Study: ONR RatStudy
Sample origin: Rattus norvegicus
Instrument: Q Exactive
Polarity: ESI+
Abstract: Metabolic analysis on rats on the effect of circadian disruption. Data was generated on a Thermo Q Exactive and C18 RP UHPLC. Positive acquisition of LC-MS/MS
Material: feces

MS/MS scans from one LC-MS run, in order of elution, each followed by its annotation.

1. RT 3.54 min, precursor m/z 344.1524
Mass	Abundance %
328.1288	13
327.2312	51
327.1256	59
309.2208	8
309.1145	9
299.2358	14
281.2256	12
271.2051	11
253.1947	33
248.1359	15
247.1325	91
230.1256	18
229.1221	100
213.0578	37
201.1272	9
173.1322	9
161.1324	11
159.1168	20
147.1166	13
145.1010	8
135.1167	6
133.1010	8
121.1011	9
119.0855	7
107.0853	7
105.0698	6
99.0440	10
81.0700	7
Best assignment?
Ion C16H26NO5S+, likely [M+NH4]+ of C16H22O5S; structure open. Estimated probability 0.96.
Peak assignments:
- 81.0700 = C6H9+
- 99.0440 = C5H7O2+
- 105.0698 = C8H9+
- 107.0853 = C8H11+
- 119.0855 = C9H11+
- 121.1011 = C9H13+
- 133.1010 = C10H13+
- 135.1167 = C10H15+
- 145.1010 = C11H13+
- 147.1166 = C11H15+
- 159.1168 = C12H15+
- 161.1324 = C12H17+
- 173.1322 = C13H17+
- 201.1272 = C14H17O+
- 213.0578 = C10H13O3S+
- 229.1221 = C15H17O2+
- 247.1325 = C15H19O3+ loss of CH7NO2S
- 309.1145 = C16H21O4S+ loss of H2O + NH3
- 327.1256 = C16H23O5S+ loss of NH3

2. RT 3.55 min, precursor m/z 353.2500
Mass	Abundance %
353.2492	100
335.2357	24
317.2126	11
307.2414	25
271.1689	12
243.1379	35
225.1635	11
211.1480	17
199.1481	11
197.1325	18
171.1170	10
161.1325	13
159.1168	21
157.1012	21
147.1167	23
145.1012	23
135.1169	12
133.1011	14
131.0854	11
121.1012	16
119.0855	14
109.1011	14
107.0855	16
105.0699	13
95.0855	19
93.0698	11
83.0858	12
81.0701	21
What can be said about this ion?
Ion formula C24H33O2+; adduct and structure open. Likely class: Steroids and steroid derivatives. Estimated probability 1.00.
Peak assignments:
- 81.0701 = C6H9+
- 83.0858 = C6H11+
- 93.0698 = C7H9+
- 95.0855 = C7H11+
- 105.0699 = C8H9+
- 107.0855 = C8H11+
- 109.1011 = C8H13+
- 119.0855 = C9H11+
- 121.1012 = C9H13+
- 131.0854 = C10H11+
- 133.1011 = C10H13+
- 135.1169 = C10H15+
- 145.1012 = C11H13+
- 147.1167 = C11H15+
- 157.1012 = C12H13+
- 159.1168 = C12H15+
- 161.1325 = C12H17+
- 171.1170 = C13H15+
- 197.1325 = C15H17+
- 199.1481 = C15H19+
- 211.1480 = C16H19+
- 225.1635 = C17H21+
- 243.1379 = C16H19O2+
- 271.1689 = C18H23O2+ loss of C6H10
- 307.2414 = C23H31+ loss of CH2O2
- 335.2357 = C24H31O+ loss of H2O
- 353.2492 = C24H33O2+ precursor

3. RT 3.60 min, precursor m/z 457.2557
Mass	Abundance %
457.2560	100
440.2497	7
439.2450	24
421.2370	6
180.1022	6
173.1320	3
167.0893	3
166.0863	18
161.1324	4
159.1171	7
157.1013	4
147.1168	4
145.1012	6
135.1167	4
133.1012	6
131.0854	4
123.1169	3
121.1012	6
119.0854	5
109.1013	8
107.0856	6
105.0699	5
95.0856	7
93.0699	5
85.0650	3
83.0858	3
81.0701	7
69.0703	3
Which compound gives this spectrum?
Ion C25H38NaO6+, likely [M+Na]+ of C25H38O6; structure open. Likely class: Prenol lipids. Estimated probability 0.94.
Peak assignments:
- 69.0703 = C5H9+
- 81.0701 = C6H9+
- 83.0858 = C6H11+
- 85.0650 = C5H9O+
- 93.0699 = C7H9+
- 95.0856 = C7H11+
- 105.0699 = C8H9+
- 107.0856 = C8H11+
- 109.1013 = C8H13+
- 119.0854 = C9H11+
- 121.1012 = C9H13+
- 123.1169 = C9H15+
- 131.0854 = C10H11+
- 133.1012 = C10H13+
- 135.1167 = C10H15+
- 145.1012 = C11H13+
- 147.1168 = C11H15+
- 157.1013 = C12H13+
- 159.1171 = C12H15+
- 161.1324 = C12H17+
- 173.1320 = C13H17+
- 439.2450 = C25H36NaO5+ loss of H2O
- 457.2560 = C25H38NaO6+ precursor

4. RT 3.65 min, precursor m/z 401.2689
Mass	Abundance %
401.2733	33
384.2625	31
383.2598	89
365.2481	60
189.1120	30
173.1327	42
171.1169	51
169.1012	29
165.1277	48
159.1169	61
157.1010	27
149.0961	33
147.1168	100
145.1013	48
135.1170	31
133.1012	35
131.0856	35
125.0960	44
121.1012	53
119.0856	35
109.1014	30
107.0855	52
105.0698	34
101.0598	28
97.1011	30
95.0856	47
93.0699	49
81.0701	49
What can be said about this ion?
Ion C25H37O4+, likely [M+H]+ of C25H36O4; structure open. Estimated probability 0.76.
Peak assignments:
- 81.0701 = C6H9+
- 93.0699 = C7H9+
- 95.0856 = C7H11+
- 97.1011 = C7H13+
- 101.0598 = C5H9O2+
- 105.0698 = C8H9+
- 107.0855 = C8H11+
- 109.1014 = C8H13+
- 119.0856 = C9H11+
- 121.1012 = C9H13+
- 125.0960 = C8H13O+
- 131.0856 = C10H11+
- 133.1012 = C10H13+
- 135.1170 = C10H15+
- 145.1013 = C11H13+
- 147.1168 = C11H15+
- 149.0961 = C10H13O+
- 157.1010 = C12H13+
- 159.1169 = C12H15+
- 165.1277 = C11H17O+
- 169.1012 = C13H13+
- 171.1169 = C13H15+
- 173.1327 = C13H17+
- 189.1120 = C9H17O4+
- 365.2481 = C25H33O2+ loss of 2 H2O
- 383.2598 = C25H35O3+ loss of H2O
- 401.2733 = C25H37O4+ precursor

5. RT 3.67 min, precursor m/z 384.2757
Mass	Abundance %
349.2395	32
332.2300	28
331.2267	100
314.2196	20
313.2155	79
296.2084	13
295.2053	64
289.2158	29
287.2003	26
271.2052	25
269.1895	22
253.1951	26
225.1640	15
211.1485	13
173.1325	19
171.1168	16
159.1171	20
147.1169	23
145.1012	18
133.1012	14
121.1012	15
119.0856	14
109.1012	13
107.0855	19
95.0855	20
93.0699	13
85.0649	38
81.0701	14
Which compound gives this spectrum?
Ion C21H38NO5+, likely [M+NH4]+ of C21H34O5; structure open. Likely class: Steroids and steroid derivatives. Estimated probability 0.98.
Peak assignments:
- 81.0701 = C6H9+
- 85.0649 = C5H9O+
- 93.0699 = C7H9+
- 95.0855 = C7H11+
- 107.0855 = C8H11+
- 109.1012 = C8H13+
- 119.0856 = C9H11+
- 121.1012 = C9H13+
- 133.1012 = C10H13+
- 145.1012 = C11H13+
- 147.1169 = C11H15+
- 159.1171 = C12H15+
- 171.1168 = C13H15+
- 173.1325 = C13H17+
- 211.1485 = C16H19+
- 253.1951 = C19H25+
- 269.1895 = C19H25O+
- 271.2052 = C19H27O+
- 287.2003 = C19H27O2+ loss of C2H11NO3
- 289.2158 = C19H29O2+ loss of C2H9NO3
- 295.2053 = C21H27O+ loss of H11NO4
- 313.2155 = C21H29O2+ loss of H9NO3
- 331.2267 = C21H31O3+ loss of 2 H2O + NH3

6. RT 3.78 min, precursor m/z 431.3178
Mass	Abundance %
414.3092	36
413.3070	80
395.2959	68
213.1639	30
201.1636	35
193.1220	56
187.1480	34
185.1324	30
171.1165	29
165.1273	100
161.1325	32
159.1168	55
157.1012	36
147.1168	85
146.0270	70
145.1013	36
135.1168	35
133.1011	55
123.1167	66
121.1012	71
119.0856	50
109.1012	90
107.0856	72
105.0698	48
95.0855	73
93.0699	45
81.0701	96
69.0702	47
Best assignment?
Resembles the [M+H-H2O]+ spectrum of Deoxycholic acid (CC(CCC(=O)O)C1CCC2C3CCC4CC(O)CCC4(C)C3CC(O)C12C, m/z 375.2894); the precursor differs by +C3H4O. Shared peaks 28, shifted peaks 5. That gives C27H43O4+. The formula is firmer than the structure.
Peak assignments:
- 69.0702 = C5H9+
- 81.0701 = C6H9+
- 93.0699 = C7H9+
- 95.0855 = C7H11+
- 105.0698 = C8H9+
- 107.0856 = C8H11+
- 109.1012 = C8H13+
- 119.0856 = C9H11+
- 121.1012 = C9H13+
- 123.1167 = C9H15+
- 133.1011 = C10H13+
- 135.1168 = C10H15+
- 145.1013 = C11H13+
- 147.1168 = C11H15+
- 157.1012 = C12H13+
- 159.1168 = C12H15+
- 161.1325 = C12H17+
- 165.1273 = C11H17O+
- 171.1165 = C13H15+
- 185.1324 = C14H17+
- 187.1480 = C14H19+
- 193.1220 = C12H17O2+
- 201.1636 = C15H21+
- 395.2959 = C27H39O2+ loss of 2 H2O
- 413.3070 = C27H41O3+ loss of H2O

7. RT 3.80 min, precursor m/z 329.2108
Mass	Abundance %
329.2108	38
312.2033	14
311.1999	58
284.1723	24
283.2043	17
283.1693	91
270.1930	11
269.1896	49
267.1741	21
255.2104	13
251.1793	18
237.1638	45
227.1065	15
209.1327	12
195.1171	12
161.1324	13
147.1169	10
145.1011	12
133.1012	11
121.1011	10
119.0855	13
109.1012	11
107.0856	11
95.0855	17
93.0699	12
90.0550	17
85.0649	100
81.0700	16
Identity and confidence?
Ion formula C21H29O3+; adduct and structure open. Estimated probability 0.99.
Peak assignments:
- 81.0700 = C6H9+
- 85.0649 = C5H9O+
- 93.0699 = C7H9+
- 95.0855 = C7H11+
- 107.0856 = C8H11+
- 109.1012 = C8H13+
- 119.0855 = C9H11+
- 121.1011 = C9H13+
- 133.1012 = C10H13+
- 145.1011 = C11H13+
- 147.1169 = C11H15+
- 161.1324 = C12H17+
- 195.1171 = C15H15+
- 209.1327 = C16H17+
- 227.1065 = C15H15O2+
- 237.1638 = C18H21+ loss of C3H8O3
- 251.1793 = C19H23+ loss of C2H6O3
- 255.2104 = C19H27+ loss of C2H2O3
- 267.1741 = C19H23O+ loss of C2H6O2
- 269.1896 = C19H25O+ loss of C2H4O2
- 283.1693 = C19H23O2+ loss of C2H6O
- 283.2043 = C20H27O+ loss of CH2O2
- 311.1999 = C21H27O2+ loss of H2O
- 329.2108 = C21H29O3+ precursor

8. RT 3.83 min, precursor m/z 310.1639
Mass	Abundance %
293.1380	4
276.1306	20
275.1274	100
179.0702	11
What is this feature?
Best ion formula, uncertain: C16H24NO5+. Estimated probability 0.60.
Peak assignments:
- 179.0702 = C10H11O3+
- 275.1274 = C16H19O4+ loss of H2O + NH3
- 293.1380 = C16H21O5+ loss of NH3

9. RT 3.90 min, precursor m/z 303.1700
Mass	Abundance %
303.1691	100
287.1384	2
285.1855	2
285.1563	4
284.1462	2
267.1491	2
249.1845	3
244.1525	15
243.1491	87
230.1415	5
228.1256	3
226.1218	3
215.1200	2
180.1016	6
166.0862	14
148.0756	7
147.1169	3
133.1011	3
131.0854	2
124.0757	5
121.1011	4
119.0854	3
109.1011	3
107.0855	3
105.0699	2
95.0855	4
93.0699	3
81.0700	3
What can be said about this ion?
Ion formula C17H23N2O3+; adduct and structure open. Likely class: Tetrapyrroles and derivatives. Estimated probability 0.99.
Peak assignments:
- 95.0855 = C7H11+
- 121.1011 = C9H13+
- 124.0757 = C7H10NO+
- 148.0756 = C9H10NO+
- 166.0862 = C9H12NO2+
- 180.1016 = C10H14NO2+
- 243.1491 = C15H19N2O+ loss of C2H4O2
- 303.1691 = C17H23N2O3+ precursor

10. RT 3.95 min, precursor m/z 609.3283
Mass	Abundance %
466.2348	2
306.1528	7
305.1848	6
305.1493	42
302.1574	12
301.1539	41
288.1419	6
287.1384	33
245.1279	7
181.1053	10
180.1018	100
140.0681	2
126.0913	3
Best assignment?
Ion formula C33H45N4O7+; adduct and structure open. Likely class: Tetrapyrroles and derivatives. Estimated probability 0.97.
Peak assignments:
- 180.1018 = C10H14NO2+
- 245.1279 = C14H17N2O2+
- 287.1384 = C16H19N2O3+
- 301.1539 = C17H21N2O3+
- 305.1493 = C16H21N2O4+
- 305.1848 = C17H25N2O3+

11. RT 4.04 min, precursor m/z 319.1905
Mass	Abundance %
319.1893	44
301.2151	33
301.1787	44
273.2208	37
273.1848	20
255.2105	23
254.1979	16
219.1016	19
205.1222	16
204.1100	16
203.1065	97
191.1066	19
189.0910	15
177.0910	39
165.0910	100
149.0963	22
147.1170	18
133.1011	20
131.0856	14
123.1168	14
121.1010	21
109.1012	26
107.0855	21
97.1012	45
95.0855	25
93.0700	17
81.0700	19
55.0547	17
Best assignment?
Ion formula C19H27O4+; adduct and structure open. Estimated probability 0.99.
Peak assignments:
- 55.0547 = C4H7+
- 81.0700 = C6H9+
- 93.0700 = C7H9+
- 95.0855 = C7H11+
- 97.1012 = C7H13+
- 107.0855 = C8H11+
- 109.1012 = C8H13+
- 121.1010 = C9H13+
- 123.1168 = C9H15+
- 131.0856 = C10H11+
- 133.1011 = C10H13+
- 147.1170 = C11H15+
- 149.0963 = C10H13O+
- 165.0910 = C10H13O2+
- 177.0910 = C11H13O2+
- 189.0910 = C12H13O2+
- 191.1066 = C12H15O2+
- 203.1065 = C13H15O2+
- 205.1222 = C13H17O2+
- 219.1016 = C13H15O3+
- 273.1848 = C18H25O2+ loss of CH2O2
- 301.1787 = C19H25O3+ loss of H2O
- 319.1893 = C19H27O4+ precursor

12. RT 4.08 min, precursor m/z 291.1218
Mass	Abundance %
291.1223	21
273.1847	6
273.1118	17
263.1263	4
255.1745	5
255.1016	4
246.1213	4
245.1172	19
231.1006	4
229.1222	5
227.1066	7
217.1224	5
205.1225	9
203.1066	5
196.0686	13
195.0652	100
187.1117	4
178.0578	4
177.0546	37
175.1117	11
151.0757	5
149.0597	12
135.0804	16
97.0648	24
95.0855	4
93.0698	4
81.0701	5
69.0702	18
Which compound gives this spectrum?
Ion C16H19O5+, likely [M+H]+ of C16H18O5; structure open. Estimated probability 0.80.
Peak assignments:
- 69.0702 = C5H9+
- 81.0701 = C6H9+
- 93.0698 = C7H9+
- 95.0855 = C7H11+
- 97.0648 = C6H9O+
- 135.0804 = C9H11O+
- 149.0597 = C9H9O2+
- 151.0757 = C9H11O2+
- 175.1117 = C12H15O+
- 177.0546 = C10H9O3+
- 187.1117 = C13H15O+
- 195.0652 = C10H11O4+ loss of C6H8O
- 203.1066 = C13H15O2+ loss of C3H4O3
- 205.1225 = C13H17O2+ loss of C3H2O3
- 217.1224 = C14H17O2+ loss of C2H2O3
- 227.1066 = C15H15O2+ loss of CH2O2 + H2O
- 229.1222 = C15H17O2+ loss of CH2O3
- 231.1006 = C14H15O3+ loss of C2H4O2
- 245.1172 = C15H17O3+ loss of CH2O2
- 273.1118 = C16H17O4+ loss of H2O
- 291.1223 = C16H19O5+ precursor

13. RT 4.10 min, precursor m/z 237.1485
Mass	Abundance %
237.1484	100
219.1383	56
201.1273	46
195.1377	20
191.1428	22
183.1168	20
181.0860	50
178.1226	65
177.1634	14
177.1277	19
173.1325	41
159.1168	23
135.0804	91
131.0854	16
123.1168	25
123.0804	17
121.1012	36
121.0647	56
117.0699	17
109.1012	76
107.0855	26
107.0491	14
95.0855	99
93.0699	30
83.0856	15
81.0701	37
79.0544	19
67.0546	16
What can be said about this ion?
Ion formula C14H21O3+; adduct and structure open. Estimated probability 0.91.
Peak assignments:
- 67.0546 = C5H7+
- 79.0544 = C6H7+
- 81.0701 = C6H9+
- 83.0856 = C6H11+
- 93.0699 = C7H9+
- 95.0855 = C7H11+
- 107.0491 = C7H7O+
- 107.0855 = C8H11+
- 109.1012 = C8H13+
- 117.0699 = C9H9+
- 121.0647 = C8H9O+
- 121.1012 = C9H13+
- 123.0804 = C8H11O+
- 123.1168 = C9H15+
- 131.0854 = C10H11+
- 135.0804 = C9H11O+
- 159.1168 = C12H15+ loss of C2H6O3
- 173.1325 = C13H17+ loss of CH2O2 + H2O
- 177.1277 = C12H17O+ loss of C2H4O2
- 181.0860 = C10H13O3+ loss of C4H8
- 183.1168 = C14H15+ loss of 3 H2O
- 191.1428 = C13H19O+ loss of CH2O2
- 195.1377 = C12H19O2+ loss of C2H2O
- 201.1273 = C14H17O+ loss of 2 H2O
- 219.1383 = C14H19O2+ loss of H2O
- 237.1484 = C14H21O3+ precursor

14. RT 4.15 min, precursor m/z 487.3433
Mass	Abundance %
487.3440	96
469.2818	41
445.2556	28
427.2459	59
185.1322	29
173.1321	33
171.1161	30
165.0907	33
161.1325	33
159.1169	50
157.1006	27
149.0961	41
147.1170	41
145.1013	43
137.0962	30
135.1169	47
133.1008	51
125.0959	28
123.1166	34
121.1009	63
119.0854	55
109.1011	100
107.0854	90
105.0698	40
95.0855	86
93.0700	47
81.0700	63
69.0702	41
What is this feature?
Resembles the [M+H-H2O]+ spectrum of alisol A 24-acetate (CC(=O)OC(C(O)CC(C)C1=C2CC(O)C3C4(C)CCC(=O)C(C)(C)C4CCC3(C)C2(C)CC1)C(C)(C)O, m/z 515.3731); the precursor differs by -C2H4. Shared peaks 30, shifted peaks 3. Ion formula C30H47O5+. The formula is firmer than the structure.
Peak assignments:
- 69.0702 = C5H9+
- 81.0700 = C6H9+
- 93.0700 = C7H9+
- 95.0855 = C7H11+
- 105.0698 = C8H9+
- 107.0854 = C8H11+
- 109.1011 = C8H13+
- 119.0854 = C9H11+
- 121.1009 = C9H13+
- 123.1166 = C9H15+
- 125.0959 = C8H13O+
- 133.1008 = C10H13+
- 135.1169 = C10H15+
- 137.0962 = C9H13O+
- 145.1013 = C11H13+
- 147.1170 = C11H15+
- 149.0961 = C10H13O+
- 157.1006 = C12H13+
- 159.1169 = C12H15+
- 161.1325 = C12H17+
- 171.1161 = C13H15+
- 173.1321 = C13H17+
- 185.1322 = C14H17+
- 487.3440 = C30H47O5+ precursor

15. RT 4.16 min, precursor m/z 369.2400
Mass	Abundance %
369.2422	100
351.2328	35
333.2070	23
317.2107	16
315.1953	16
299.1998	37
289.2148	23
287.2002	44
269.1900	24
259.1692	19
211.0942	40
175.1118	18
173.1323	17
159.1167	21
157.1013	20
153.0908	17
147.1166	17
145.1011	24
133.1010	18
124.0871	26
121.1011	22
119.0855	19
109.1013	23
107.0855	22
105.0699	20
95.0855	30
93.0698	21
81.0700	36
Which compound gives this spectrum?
Ion formula C24H33O3+; adduct and structure open. May be an in-source fragment. Estimated probability 0.96.
Peak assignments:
- 81.0700 = C6H9+
- 93.0698 = C7H9+
- 95.0855 = C7H11+
- 105.0699 = C8H9+
- 107.0855 = C8H11+
- 109.1013 = C8H13+
- 119.0855 = C9H11+
- 121.1011 = C9H13+
- 133.1010 = C10H13+
- 145.1011 = C11H13+
- 147.1166 = C11H15+
- 153.0908 = C9H13O2+
- 157.1013 = C12H13+
- 159.1167 = C12H15+
- 173.1323 = C13H17+
- 175.1118 = C12H15O+
- 259.1692 = C17H23O2+
- 269.1900 = C19H25O+
- 287.2002 = C19H27O2+ loss of C5H6O
- 289.2148 = C19H29O2+ loss of C5H4O
- 299.1998 = C20H27O2+ loss of C4H6O
- 315.1953 = C20H27O3+ loss of C4H6
- 317.2107 = C20H29O3+ loss of C4H4
- 351.2328 = C24H31O2+ loss of H2O
- 369.2422 = C24H33O3+ precursor

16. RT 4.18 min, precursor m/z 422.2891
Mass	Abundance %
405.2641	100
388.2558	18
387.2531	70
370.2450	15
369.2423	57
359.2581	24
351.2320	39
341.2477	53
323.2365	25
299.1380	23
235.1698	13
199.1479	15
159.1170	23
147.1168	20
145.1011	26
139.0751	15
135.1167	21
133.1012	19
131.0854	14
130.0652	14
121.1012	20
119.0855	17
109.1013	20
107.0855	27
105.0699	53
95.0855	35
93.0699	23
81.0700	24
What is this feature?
Level 3: related to the [M+NH4]+ ion of 12-Ketolithocholic acid, CC(CCC(=O)O)C1CCC2C3CCC4CC(O)CCC4(C)C3CC(=O)C12C, with +O -H2 (+13.9793 Da). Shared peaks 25, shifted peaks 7. Formula C24H36O5, [M+NH4]+. The formula is firmer than the structure.
Peak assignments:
- 81.0700 = C6H9+
- 93.0699 = C7H9+
- 95.0855 = C7H11+
- 105.0699 = C8H9+
- 107.0855 = C8H11+
- 109.1013 = C8H13+
- 119.0855 = C9H11+
- 121.1012 = C9H13+
- 131.0854 = C10H11+
- 133.1012 = C10H13+
- 135.1167 = C10H15+
- 139.0751 = C8H11O2+
- 145.1011 = C11H13+
- 147.1168 = C11H15+
- 159.1170 = C12H15+
- 199.1479 = C15H19+
- 323.2365 = C23H31O+ loss of CH9NO4
- 351.2320 = C24H31O2+ loss of H9NO3
- 369.2423 = C24H33O3+ loss of 2 H2O + NH3
- 387.2531 = C24H35O4+ loss of H2O + NH3
- 405.2641 = C24H37O5+ loss of NH3

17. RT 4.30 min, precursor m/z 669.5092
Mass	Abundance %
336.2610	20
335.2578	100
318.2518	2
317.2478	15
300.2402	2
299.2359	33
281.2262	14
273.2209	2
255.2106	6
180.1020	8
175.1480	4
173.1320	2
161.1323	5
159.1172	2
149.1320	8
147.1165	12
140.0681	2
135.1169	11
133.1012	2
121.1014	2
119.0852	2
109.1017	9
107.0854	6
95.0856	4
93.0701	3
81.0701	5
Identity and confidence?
Ion formula C42H69O6+; adduct and structure open. Likely class: Steroids and steroid derivatives. Estimated probability 0.96.
Peak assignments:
- 81.0701 = C6H9+
- 95.0856 = C7H11+
- 107.0854 = C8H11+
- 109.1017 = C8H13+
- 135.1169 = C10H15+
- 147.1165 = C11H15+
- 149.1320 = C11H17+
- 161.1323 = C12H17+
- 175.1480 = C13H19+
- 255.2106 = C19H27+
- 281.2262 = C21H29+
- 299.2359 = C21H31O+
- 317.2478 = C21H33O2+
- 335.2578 = C21H35O3+

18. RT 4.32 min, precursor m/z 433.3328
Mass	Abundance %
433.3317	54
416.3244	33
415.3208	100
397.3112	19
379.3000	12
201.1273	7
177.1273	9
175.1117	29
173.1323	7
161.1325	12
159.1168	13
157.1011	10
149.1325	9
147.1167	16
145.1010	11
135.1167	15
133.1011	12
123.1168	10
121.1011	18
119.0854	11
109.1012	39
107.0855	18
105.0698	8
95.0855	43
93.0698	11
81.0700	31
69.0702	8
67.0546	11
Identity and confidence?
Level 3: related to the [M+H]+ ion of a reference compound, CC(CCC(=O)O)C1CCC2C3CC(=O)C4CC(O)CCC4(C)C3CCC12C, with +C3H6 (+42.0470 Da). 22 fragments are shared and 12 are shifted. Likely C27H44O4, observed as [M+H]+. Treat the relationship as a lead only.
Peak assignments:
- 69.0702 = C5H9+
- 81.0700 = C6H9+
- 93.0698 = C7H9+
- 95.0855 = C7H11+
- 105.0698 = C8H9+
- 107.0855 = C8H11+
- 109.1012 = C8H13+
- 119.0854 = C9H11+
- 121.1011 = C9H13+
- 123.1168 = C9H15+
- 133.1011 = C10H13+
- 135.1167 = C10H15+
- 145.1010 = C11H13+
- 147.1167 = C11H15+
- 149.1325 = C11H17+
- 157.1011 = C12H13+
- 159.1168 = C12H15+
- 161.1325 = C12H17+
- 173.1323 = C13H17+
- 175.1117 = C12H15O+
- 177.1273 = C12H17O+
- 379.3000 = C27H39O+ loss of 3 H2O
- 397.3112 = C27H41O2+ loss of 2 H2O
- 415.3208 = C27H43O3+ loss of H2O
- 433.3317 = C27H45O4+ precursor

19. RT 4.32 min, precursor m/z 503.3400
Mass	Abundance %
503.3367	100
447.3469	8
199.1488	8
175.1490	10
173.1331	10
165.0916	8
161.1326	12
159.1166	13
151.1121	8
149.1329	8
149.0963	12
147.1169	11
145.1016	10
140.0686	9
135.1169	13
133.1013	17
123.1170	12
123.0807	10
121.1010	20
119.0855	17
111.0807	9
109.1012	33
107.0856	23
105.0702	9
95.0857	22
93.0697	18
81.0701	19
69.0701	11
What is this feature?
Ion formula C30H47O6+; adduct and structure open. Estimated probability 0.99.
Peak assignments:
- 69.0701 = C5H9+
- 81.0701 = C6H9+
- 93.0697 = C7H9+
- 95.0857 = C7H11+
- 105.0702 = C8H9+
- 107.0856 = C8H11+
- 109.1012 = C8H13+
- 111.0807 = C7H11O+
- 119.0855 = C9H11+
- 121.1010 = C9H13+
- 123.0807 = C8H11O+
- 123.1170 = C9H15+
- 133.1013 = C10H13+
- 135.1169 = C10H15+
- 145.1016 = C11H13+
- 147.1169 = C11H15+
- 149.0963 = C10H13O+
- 149.1329 = C11H17+
- 151.1121 = C10H15O+
- 159.1166 = C12H15+
- 161.1326 = C12H17+
- 165.0916 = C10H13O2+
- 173.1331 = C13H17+
- 175.1490 = C13H19+
- 199.1488 = C15H19+
- 447.3469 = C28H47O4+ loss of C2O2
- 503.3367 = C30H47O6+ precursor

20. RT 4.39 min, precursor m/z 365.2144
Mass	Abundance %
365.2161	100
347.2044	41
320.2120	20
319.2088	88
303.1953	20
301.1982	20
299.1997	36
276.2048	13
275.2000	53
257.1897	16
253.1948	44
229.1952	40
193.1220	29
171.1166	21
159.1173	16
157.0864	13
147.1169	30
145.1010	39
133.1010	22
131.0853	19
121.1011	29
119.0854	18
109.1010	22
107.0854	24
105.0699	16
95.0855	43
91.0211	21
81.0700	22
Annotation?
Precursor ion composition C21H33O3S+; no structure assigned.
Peak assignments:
- 81.0700 = C6H9+
- 91.0211 = C3H7OS+
- 95.0855 = C7H11+
- 105.0699 = C8H9+
- 107.0854 = C8H11+
- 109.1010 = C8H13+
- 119.0854 = C9H11+
- 121.1011 = C9H13+
- 131.0853 = C10H11+
- 133.1010 = C10H13+
- 145.1010 = C11H13+
- 147.1169 = C11H15+
- 157.0864 = C8H13O3+
- 159.1173 = C12H15+
- 171.1166 = C13H15+
- 193.1220 = C12H17O2+
- 229.1952 = C17H25+
- 253.1948 = C19H25+
- 257.1897 = C18H25O+
- 275.2000 = C18H27O2+ loss of C3H6OS
- 299.1997 = C20H27O2+ loss of CH6OS
- 301.1982 = C20H29S+ loss of CH2O2 + H2O
- 303.1953 = C19H27O3+ loss of C2H6S
- 319.2088 = C20H31OS+ loss of CH2O2
- 347.2044 = C21H31O2S+ loss of H2O
- 365.2161 = C21H33O3S+ precursor
